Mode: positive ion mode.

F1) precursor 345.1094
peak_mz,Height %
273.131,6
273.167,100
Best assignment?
No annotation. Observed at 1388 s.

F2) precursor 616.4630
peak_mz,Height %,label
57.070,12,C4H9+
71.086,17,C5H11+
85.101,18,C6H13+
87.044,8,C4H7O2+
89.060,100,C4H9O2+
133.086,51,C6H13O3+
177.112,9,C8H17O4+
Annotation?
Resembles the [M+NH4]+ spectrum of Polidocanol (CCCCCCCCCCCCOCCOCCOCCOCCOCCOCCOCCOCCOCCO, m/z 600.4681); the precursor differs by +O. Likely C30H62O11, observed as [M+NH4]+. Most simply an extra oxygen (hydroxylated or oxidized form), position undetermined. The link is tentative. Observed at 1185 s.

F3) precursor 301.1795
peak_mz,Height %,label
69.070,6,C5H9+
119.086,4,C9H11+
129.070,4,C10H9+
143.086,100,C11H11+
157.101,38,C12H13+
171.081,10,C12H11O+
171.117,18,C13H15+
173.096,5,C12H13O+
213.164,11,C16H21+
223.148,5,C17H19+
241.159,24,C17H21O+
301.178,6,C19H25O3+ (precursor)
What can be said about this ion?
Composition C19H25O3+; not identified further. Observed at 1164 s.

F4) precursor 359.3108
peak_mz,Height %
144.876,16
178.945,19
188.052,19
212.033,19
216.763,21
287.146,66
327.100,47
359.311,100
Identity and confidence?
Unassigned. Observed at 1362 s.

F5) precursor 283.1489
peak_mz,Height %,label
57.070,11,C4H9+
95.086,5,C7H11+
114.962,100,H4O3PS+
171.024,73,C4H12O3PS+
181.102,8,
209.133,6,
223.076,4,
223.148,16,
251.182,4,
283.151,9,C12H28O3PS+ (precursor)
Best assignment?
Ion C12H28O3PS+, likely [M+H]+ of C12H27O3PS; structure open. Observed at 1174 s.
Possible structures for C12H27O3PS [M+H]+ (probability): CCCCOP(=S)(OCCCC)OCCCC: 12%; 1-[butoxy(butylsulfanyl)phosphoryl]oxybutane, CCCCOP(=O)(OCCCC)SCCCC: 10%; CC(C)COP(=O)(OCC(C)C)SCC(C)C: 5%; not listed: 73%

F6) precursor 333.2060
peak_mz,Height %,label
62.982,9,
69.070,10,C5H9+
105.070,8,C8H9+
109.101,5,C8H13+
121.101,6,C9H13+
143.086,100,C11H11+
157.101,33,C12H13+
171.081,34,C12H11O+
171.117,27,C13H15+
173.096,5,C12H13O+
185.096,5,C13H13O+
213.164,24,C16H21+
223.148,18,C17H19+
241.159,92,C17H21O+
269.154,27,C18H21O2+
301.179,9,C19H25O3+
315.194,5,
333.205,33,C20H29O4+ (precursor)
What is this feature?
Composition C20H29O4+; not identified further. Observed at 1163 s.

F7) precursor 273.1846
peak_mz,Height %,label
69.034,3,C4H5O+
105.070,6,C8H9+
143.086,4,C11H11+
157.101,9,C12H13+
185.133,6,C14H17+
213.127,12,C15H17O+
227.107,4,
241.122,5,
255.174,65,C18H23O+
273.184,100,C18H25O2+ (precursor)
Which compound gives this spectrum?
Composition C18H25O2+; not identified further. Observed at 1169 s.

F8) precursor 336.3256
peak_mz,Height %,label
57.070,35,C4H9+
67.054,33,C5H7+
69.070,71,C5H9+
71.086,27,C5H11+
81.070,80,C6H9+
83.086,75,C6H11+
95.086,100,C7H11+
97.101,77,C7H13+
109.101,80,C8H13+
111.117,36,C8H15+
121.101,37,C9H13+
123.117,52,C9H15+
135.117,38,C10H15+
137.133,24,C10H17+
149.133,27,C11H17+
301.289,47,C22H37+
319.300,96,C22H39O+
336.326,31,C22H42NO+ (precursor)
Annotation?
Ion C22H42NO+, likely [M+H]+ of C22H41NO; structure open. Observed at 1356 s.

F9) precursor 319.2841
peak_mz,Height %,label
57.070,30,C4H9+
71.086,28,C5H11+
85.101,18,C6H13+
89.060,100,
107.071,4,C4H11O3+
133.086,14,
151.097,10,C6H15O4+
Identity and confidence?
Triethylene Glycol Monododecyl Ether, C18H38O4, [M+H]+, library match (level 2). SMILES CCCCCCCCCCCCOCCOCCOCCO Chain isomers are possible. Observed at 1250 s.

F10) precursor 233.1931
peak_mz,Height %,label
57.070,100,C4H9+
65.006,41,CH5OS+
71.086,71,C5H11+
85.101,35,C6H13+
233.193,60,C13H29OS+ (precursor)
What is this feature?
Ion C13H29OS+, likely [M+H]+ of C13H28OS; structure open. Observed at 1198 s.
Possible structures for C13H28OS [M+H]+ (probability): 1-methylsulfinyldodecane, CCCCCCCCCCCCS(C)=O: 47%; not listed: 53%

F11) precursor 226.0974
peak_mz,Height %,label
79.054,1,C6H7+
107.049,19,C7H7O+
120.056,33,C6H6N3+
183.068,3,
226.097,100,C13H12N3O+ (precursor)
Best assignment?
C13H11N3O, seen as [M+H]+; assigned to Drometrizole, Cc1ccc(O)c(-n2nc3ccccc3n2)c1. Observed at 1209 s.
Possible structures for C13H11N3O [M+H]+ (probability): Drometrizole, Cc1ccc(O)c(-n2nc3ccccc3n2)c1: 95%; not listed: 5%

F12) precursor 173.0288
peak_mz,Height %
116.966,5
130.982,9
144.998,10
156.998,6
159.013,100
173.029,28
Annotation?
Not annotated. Observed at 1204 s.

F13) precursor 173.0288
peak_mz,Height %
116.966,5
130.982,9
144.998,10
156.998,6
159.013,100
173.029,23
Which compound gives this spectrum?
Unknown. Observed at 1160 s.

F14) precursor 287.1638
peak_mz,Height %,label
69.070,8,C5H9+
95.086,6,C7H11+
105.070,28,C8H9+
119.086,14,C9H11+
129.070,54,C10H9+
143.086,69,C11H11+
157.101,100,C12H13+
171.080,16,C12H11O+
171.117,8,C13H15+
185.133,8,C14H17+
195.117,6,C15H15+
199.148,32,C15H19+
213.128,19,C15H17O+
215.126,53,
227.143,55,C16H19O+
255.138,9,C17H19O2+
269.190,11,
287.161,44,
Annotation?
Composition C18H23O3+; not identified further. Observed at 1166 s.

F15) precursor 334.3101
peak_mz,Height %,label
67.054,36,C5H7+
69.070,16,C5H9+
81.070,76,C6H9+
83.086,13,C6H11+
93.070,18,C7H9+
95.086,94,C7H11+
109.101,72,C8H13+
121.101,33,C9H13+
123.117,53,C9H15+
135.117,31,C10H15+
137.133,24,C10H17+
149.133,25,C11H17+
163.148,15,C12H19+
177.164,14,C13H21+
178.946,53,
208.169,20,C13H22NO+
317.284,100,C22H37O+
334.311,28,C22H40NO+ (precursor)
Annotation?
Composition C22H40NO+; not identified further. Observed at 1322 s.

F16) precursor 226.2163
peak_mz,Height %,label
57.070,23,C4H9+
69.070,67,C5H9+
71.086,17,C5H11+
81.070,21,C6H9+
83.086,43,C6H11+
95.086,29,C7H11+
97.101,42,C7H13+
100.076,26,C5H10NO+
109.101,26,C8H13+
111.081,20,C7H11O+
111.117,35,C8H15+
114.091,28,C6H12NO+
121.101,23,C9H13+
135.117,39,
149.133,18,C11H17+
191.180,75,C14H23+
209.190,45,C14H25O+
226.217,100,C14H28NO+ (precursor)
Best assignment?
Level 3: related to FA 18:1 amide, with -C4H8 (-56.0626 Da). That gives C14H27NO ([M+H]+). Suggests C4H8 fewer (shorter chain). Observed at 1184 s.

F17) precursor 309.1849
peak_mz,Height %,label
90.977,31,
91.054,71,C7H7+
105.070,100,C8H9+
117.070,6,C9H9+
119.086,6,C9H11+
131.086,88,C10H11+
143.086,9,C11H11+
145.101,84,C11H13+
157.102,27,C12H13+
171.117,15,C13H15+
249.164,12,C19H21+
259.148,4,C20H19+
277.159,18,C20H21O+
309.185,5,C21H25O2+ (precursor)
Which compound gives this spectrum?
Composition C21H25O2+; not identified further. Observed at 1219 s.

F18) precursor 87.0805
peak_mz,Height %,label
55.055,100,C4H7+
69.070,13,C5H9+
87.081,45,C5H11O+ (precursor)
What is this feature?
Ion C5H11O+, likely [M+H]+ of C5H10O; structure open. Observed at 1192 s.
Possible structures for C5H10O [M+H]+ (probability): Pentanal, CCCCC=O: 6%; 2-Pentanone, CCCC(C)=O: 5%; Isovaleraldehyde, CC(C)CC=O: 5%; not listed: 84%

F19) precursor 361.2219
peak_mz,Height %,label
129.018,100,C5H5O4+
157.013,8,C6H5O5+
185.081,42,C9H13O4+
361.220,16,C18H33O7+ (precursor)
Identity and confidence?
C18H32O7, seen as [M+H]+. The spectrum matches Tributyl citrate, CCCCOC(=O)CC(O)(CC(=O)OCCCC)C(=O)OCCCC (MSI level 2). Observed at 1180 s.

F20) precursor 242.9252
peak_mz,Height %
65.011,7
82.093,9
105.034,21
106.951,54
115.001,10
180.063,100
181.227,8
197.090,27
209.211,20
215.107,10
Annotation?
No annotation. Observed at 1380 s.

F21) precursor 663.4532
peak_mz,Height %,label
57.070,4,
383.141,5,C22H24O4P+
439.204,33,C26H32O4P+
495.267,100,C30H40O4P+
551.329,20,C34H48O4P+
Identity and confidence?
Neutral formula C42H63O4P ([M+H]+); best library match Tris(2,4-di-tert-butylphenyl)phosphate, SMILES CC(C)(C)c1ccc(OP(=O)(Oc2ccc(C(C)(C)C)cc2C(C)(C)C)Oc2ccc(C(C)(C)C)cc2C(C)(C)C)c(C(C)(C)C)c1. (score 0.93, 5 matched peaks). Observed at 1387 s.

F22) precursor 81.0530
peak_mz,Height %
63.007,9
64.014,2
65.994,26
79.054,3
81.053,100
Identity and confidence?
No annotation. Observed at 1242 s.

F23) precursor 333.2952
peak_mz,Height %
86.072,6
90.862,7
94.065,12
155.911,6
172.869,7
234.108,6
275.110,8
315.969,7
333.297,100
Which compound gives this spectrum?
No annotation. Observed at 1345 s.

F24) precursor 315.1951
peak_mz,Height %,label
178.946,13,
187.112,89,C13H15O+
199.112,7,C14H15O+
227.143,7,C16H19O+
269.190,11,C19H25O+
315.194,100,C20H27O3+ (precursor)
Best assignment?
Putatively 1,4a-dimethyl-9-oxo-7-propan-2-yl-3,4,10,10a-tetrahydro-2H-phenanthrene-1-carboxylic acid (C20H26O3, [M+H]+): c1(C(C)C)ccc2c(c1)C(=O)CC1C(C)(C(=O)O)CCCC21C. Observed at 1164 s.

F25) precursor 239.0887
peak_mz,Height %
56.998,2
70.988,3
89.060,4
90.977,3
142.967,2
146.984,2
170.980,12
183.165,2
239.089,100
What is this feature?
No annotation. Observed at 1330 s.

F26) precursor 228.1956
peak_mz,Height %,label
55.054,14,C4H7+
60.045,23,C2H6NO+
67.054,25,C5H7+
69.070,14,C5H9+
81.070,34,C6H9+
83.086,42,C6H11+
90.977,44,
91.980,15,
95.086,100,C7H11+
97.101,31,C7H13+
107.086,12,C8H11+
109.101,59,C8H13+
119.086,15,C9H11+
133.101,23,C10H13+
175.148,66,C13H19+
200.116,17,
210.186,42,C13H24NO+
228.195,21,C13H26NO2+ (precursor)
Identity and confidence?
Ion C13H26NO2+, likely [M+H]+ of C13H25NO2; structure open. Observed at 1315 s.

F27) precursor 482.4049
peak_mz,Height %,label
57.070,10,C4H9+
71.086,10,C5H11+
85.101,7,C6H13+
89.060,100,
133.086,69,
177.113,12,
208.174,4,
283.176,8,C12H27O7+
What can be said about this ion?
Ion C25H56NO7+, likely [M+NH4]+ of C25H52O7; structure open. Likely class: Organooxygen compounds. Observed at 1261 s.
Possible structures for C25H52O7 [M+NH4]+ (probability): CCCCCCCCCCCCCOCCOCCOCCOCCOCCOCCO: 30%; CC(C)CCCCCCCCCCOCCOCCOCCOCCOCCOCCO: 11%; not listed: 59%

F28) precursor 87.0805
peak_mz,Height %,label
55.055,100,C4H7+
69.070,10,C5H9+
87.081,44,C5H11O+ (precursor)
Best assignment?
Ion C5H11O+, likely [M+H]+ of C5H10O; structure open. Observed at 1229 s.
Possible structures for C5H10O [M+H]+ (probability): Pentanal, CCCCC=O: 6%; 2-Pentanone, CCCC(C)=O: 5%; Isovaleraldehyde, CC(C)CC=O: 5%; not listed: 84%

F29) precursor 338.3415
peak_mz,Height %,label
57.070,61,C4H9+
69.070,74,C5H9+
71.086,55,C5H11+
81.070,52,C6H9+
83.086,100,C6H11+
85.101,30,C6H13+
95.086,59,C7H11+
97.101,98,C7H13+
100.076,34,C5H10NO+
109.101,43,C8H13+
111.117,64,C8H15+
114.092,43,C6H12NO+
121.101,42,C9H13+
135.117,49,C10H15+
149.133,42,C11H17+
163.148,29,C12H19+
303.305,45,C22H39+
338.341,64,C22H44NO+ (precursor)
What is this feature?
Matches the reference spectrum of FA 22:1 amide: C22H43NO, ion [M+H]+. The chain is known only by its carbons and double bonds. Observed at 1242 s.

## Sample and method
Mass spectrometer: Q Exactive HF
Material: river surface water
Extract: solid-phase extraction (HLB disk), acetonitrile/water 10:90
Setting: river, Luxembourg monitoring
Method: LC-HRMS Q Exactive HF, positive mode
Study: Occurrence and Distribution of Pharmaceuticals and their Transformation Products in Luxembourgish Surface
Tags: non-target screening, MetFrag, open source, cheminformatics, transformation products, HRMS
